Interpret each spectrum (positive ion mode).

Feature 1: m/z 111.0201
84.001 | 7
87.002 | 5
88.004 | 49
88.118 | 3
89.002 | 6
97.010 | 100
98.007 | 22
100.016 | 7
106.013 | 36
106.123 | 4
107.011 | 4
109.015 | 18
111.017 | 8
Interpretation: Not annotated. It comes off at 791 s.

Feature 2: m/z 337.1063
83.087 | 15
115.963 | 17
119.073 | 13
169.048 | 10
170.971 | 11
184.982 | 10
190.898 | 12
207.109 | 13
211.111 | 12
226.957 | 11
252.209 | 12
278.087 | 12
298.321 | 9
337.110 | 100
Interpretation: Unassigned. It comes off at 791 s.

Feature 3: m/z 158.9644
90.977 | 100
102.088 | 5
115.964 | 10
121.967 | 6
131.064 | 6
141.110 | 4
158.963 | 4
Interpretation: Not annotated. It comes off at 811 s.

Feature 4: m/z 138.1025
80.935 | 4
80.945 | 5
95.056 | 4
109.075 | 8 C6H9N2+ (loss of CH3N)
121.076 | 7 C7H9N2+ (loss of NH3)
138.102 | 100 C7H12N3+ (precursor)
Interpretation: C7H12N3+; most likely C7H11N3 as [M+H]+. No structure assigned. It comes off at 849 s.
Candidates for C7H11N3 [M+H]+, with the chance of each: 5-[(2R,3S)-2-methylazetidin-3-yl]-1H-imidazole, CC1NCC1c1cnc[nH]1: 0.26; 8-methyl-2,4-diazabicyclo[4.1.1]octa-2,4-dien-7-amine, CC1C2C=NC=NC1C2N: 0.06; 1,2-diazabicyclo[3.2.1]octane-6-carbonitrile, N#CC1CN2CC1CCN2: 0.05; 4-methyl-4,5,6,7-tetrahydro-1H-imidazo[4,5-c]pyridine, CC1NCCc2[nH]cnc21: 0.04; none of these: 0.59

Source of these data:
Organism: Citrus sinensis
Mass spectrometer: maXis 4G
Preparation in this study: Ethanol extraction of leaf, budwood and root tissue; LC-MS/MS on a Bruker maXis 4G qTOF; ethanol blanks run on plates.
Strain: Hamlin scion
Extract: ethanol
Setting: orchard grove
Genotype: rootstock Swingle
Disease rating: 5
Material: Roots
Health: Sick
Dataset: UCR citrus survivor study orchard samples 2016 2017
